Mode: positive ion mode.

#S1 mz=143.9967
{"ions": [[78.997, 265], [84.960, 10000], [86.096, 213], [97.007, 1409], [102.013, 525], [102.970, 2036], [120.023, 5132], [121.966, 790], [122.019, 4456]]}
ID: No confident match or formula. RT = 1.9 min

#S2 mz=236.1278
{"ions": [[55.055, 202], [91.054, 277, "C7H7+"], [105.070, 10000, "C8H9+"], [106.073, 351], [119.073, 933], [120.081, 1572], [134.096, 985], [137.107, 284], [156.937, 262], [161.181, 229], [166.086, 1339], [172.112, 246, "C12H14N+ (CH2O2 + H2O lost)"], [176.107, 363, "C11H14NO+ (C2H4O2 lost)"], [190.122, 3899, "C12H16NO+ (CH2O2 lost)"], [218.117, 327, "C13H16NO2+ (H2O lost)"], [236.128, 8921, "C13H18NO3+ (precursor)"]]}
ID: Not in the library, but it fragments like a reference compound (CC(O)C(NCCc1ccccc1)C(=O)O) offset by +12.0000 = +C. Ion C13H18NO3+, neutral C13H17NO3. The link is tentative. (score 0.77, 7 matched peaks). RT = 0.9 min

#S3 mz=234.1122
{"ions": [[56.050, 1763, "C3H6N+"], [58.066, 416, "C3H8N+"], [70.065, 717, "C4H8N+"], [72.081, 598, "C4H10N+"], [74.060, 10000, "C3H8NO+"], [75.064, 485], [85.028, 739, "C4H5O2+"], [86.096, 3232, "C5H12N+"], [96.027, 510], [110.071, 609], [120.081, 636, "C8H10N+"], [132.080, 5396, "C9H10N+"], [132.102, 2742], [136.076, 550, "C8H10NO+ (C5H6O2 lost)"], [144.080, 1904, "C10H10N+ (C3H6O3 lost)"], [187.143, 2169], [188.109, 712], [234.112, 6733, "C13H16NO3+ (precursor)"]]}
ID: Best ion formula, uncertain: C13H16NO3+. Confidence 0.52. RT = 0.5 min

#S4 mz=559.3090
{"ions": [[72.081, 10000, "C4H10N+"], [86.096, 7241, "C5H12N+"], [143.118, 3057, "C7H15N2O+"], [157.133, 1277, "C8H17N2O+"], [171.113, 3389, "C8H15N2O2+"], [185.128, 1047, "C9H17N2O2+"], [187.071, 3782, "C7H11N2O4+"], [200.975, 668], [211.182, 780], [258.109, 2284, "C10H16N3O5+"], [284.200, 679, "C19H26NO+"], [286.111, 820], [286.137, 5195], [356.067, 609], [357.175, 2286, "C15H25N4O6+"], [371.191, 825, "C16H27N4O6+"], [399.224, 782], [470.260, 704, "C21H36N5O7+ (C3H7NO2 lost)"]]}
ID: C24H43N6O9+; most likely C24H42N6O9 as [M+H]+. No structure assigned. Confidence 0.92. RT = 2.2 min

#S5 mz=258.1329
{"ions": [[70.065, 908, "C4H8N+"], [81.034, 1367, "C5H5O+"], [84.044, 1160, "C4H6NO+"], [84.081, 1372, "C5H10N+"], [86.096, 2432, "C5H12N+"], [96.044, 731, "C5H6NO+"], [97.028, 6162, "C5H5O2+"], [104.107, 4338, "C5H14NO+"], [112.039, 3140, "C5H6NO2+"], [138.055, 715, "C7H8NO2+"], [140.068, 657], [143.058, 4221], [164.107, 3657, "C10H14NO+ (C2H6O4 lost)"], [168.101, 649, "C9H14NO2+ (C3H6O3 lost)"], [182.117, 913, "C10H16NO2+ (C2H4O3 lost)"], [210.112, 3818, "C11H16NO3+ (CH4O2 lost)"], [212.128, 7295, "C11H18NO3+ (CH2O2 lost)"], [258.133, 10000, "C12H20NO5+ (precursor)"]]}
ID: Composition C12H20NO5+; not identified further. Confidence 0.99. RT = 0.4 min

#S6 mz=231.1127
{"ions": [[70.065, 287], [72.081, 1194, "C4H10N+"], [86.096, 320], [186.092, 255], [202.086, 969, "C12H12NO2+ (CH3N lost)"], [213.102, 299], [214.086, 10000, "C13H12NO2+ (NH3 lost)"], [214.106, 407], [215.089, 970], [231.112, 8975, "C13H15N2O2+ (precursor)"]]}
ID: C13H15N2O2+; most likely C13H14N2O2 as [M+H]+. No structure assigned. Confidence 0.97. RT = 2.1 min

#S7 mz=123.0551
{"ions": [[68.050, 259], [80.050, 598, "C5H6N+ (HNCO lost)"], [81.045, 10000, "C4H5N2+ (C2H2O lost)"], [82.048, 219], [95.049, 1298], [95.060, 5586, "C5H7N2+ (CO lost)"], [96.044, 438, "C5H6NO+ (HCN lost)"], [99.055, 430], [123.055, 9136, "C6H7N2O+ (precursor)"]]}
ID: Composition C6H7N2O+; not identified further. Likely class: Azoles. Confidence 1.00. RT = 0.3 min

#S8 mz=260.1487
{"ions": [[69.070, 754, "C5H9+"], [84.044, 1076, "C4H6NO+"], [84.081, 2206, "C5H10N+"], [86.096, 4106, "C5H12N+"], [128.070, 4019, "C6H10NO2+"], [129.102, 1295], [130.086, 998, "C6H12NO2+"], [132.102, 898, "C6H14NO2+"], [140.070, 1159, "C7H10NO2+"], [145.073, 712], [147.112, 1154], [196.132, 2334, "C11H18NO2+ (CH2O2 + H2O lost)"], [197.128, 651], [201.063, 770], [214.143, 10000, "C11H20NO3+ (CH2O2 lost)"], [215.147, 800], [242.147, 882], [260.148, 3936, "C12H22NO5+ (precursor)"]]}
ID: C12H22NO5+; most likely C12H21NO5 as [M+H]+. No structure assigned. Confidence 0.89. RT = 0.6 min

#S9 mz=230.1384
{"ions": [[58.065, 740, "C3H8N+"], [60.081, 1376, "C3H10N+"], [70.065, 4026, "C4H8N+"], [72.081, 1768, "C4H10N+"], [84.044, 791, "C4H6NO+"], [84.081, 1256, "C5H10N+"], [86.096, 2646, "C5H12N+"], [98.096, 2484, "C6H12N+"], [100.076, 3897, "C5H10NO+"], [116.071, 881, "C5H10NO2+"], [124.076, 829, "C7H10NO+"], [142.086, 4559, "C7H12NO2+ (C4H8O2 lost)"], [142.123, 1229, "C8H16NO+ (C3H4O3 lost)"], [170.081, 767, "C8H12NO3+ (C3H8O lost)"], [184.096, 715, "C9H14NO3+ (C2H6O lost)"], [212.090, 753], [213.196, 618], [230.138, 10000, "C11H20NO4+ (precursor)"]]}
ID: Composition C11H20NO4+; not identified further. Confidence 0.93. RT = 0.4 min

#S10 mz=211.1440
{"ions": [[63.026, 551], [66.037, 613], [77.079, 582], [91.954, 568], [105.853, 647], [151.123, 4636, "C9H15N2+ (C2H4O2 lost)"], [193.133, 5361, "C11H17N2O+ (H2O lost)"], [211.144, 10000, "C11H19N2O2+ (precursor)"]]}
ID: C11H19N2O2+; most likely C11H18N2O2 as [M+H]+. No structure assigned. Confidence 0.94. RT = 1.4 min

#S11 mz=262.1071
{"ions": [[72.081, 2590, "C4H10N+"], [84.081, 3513, "C5H10N+"], [86.096, 2208], [91.054, 6416, "C7H7+"], [108.044, 1056, "C6H6NO+"], [114.055, 1785, "C5H8NO2+"], [120.081, 4392, "C8H10N+"], [130.065, 5039, "C9H8N+"], [130.086, 1959, "C6H12NO2+"], [131.049, 1061, "C9H7O+"], [136.075, 1074, "C8H10NO+"], [156.080, 4595, "C11H10N+"], [198.091, 4580, "C13H12NO+ (CH2O2 + H2O lost)"], [201.063, 1044], [216.102, 4688, "C13H14NO2+ (CH2O2 lost)"], [216.123, 3589], [244.096, 1057, "C14H14NO3+ (H2O lost)"], [262.107, 10000, "C14H16NO4+ (precursor)"]]}
ID: Composition C14H16NO4+; not identified further. Confidence 0.99. RT = 0.5 min

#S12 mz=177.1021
{"ions": [[120.081, 10000, "C8H10N+ (C2H3NO lost)"], [121.084, 432], [126.857, 217], [134.096, 273], [177.102, 277, "C10H13N2O+ (precursor)"]]}
ID: Composition C10H13N2O+; not identified further. May be an in-source fragment. Confidence 0.99. RT = 0.9 min

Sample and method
Species: Rattus norvegicus
MS platform: Q Exactive
Method: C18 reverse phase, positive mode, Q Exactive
Extract: 50% MeOH
Setting: site NY
Material: cecum
Title: CMI - SEED - Cecum Metabolomics
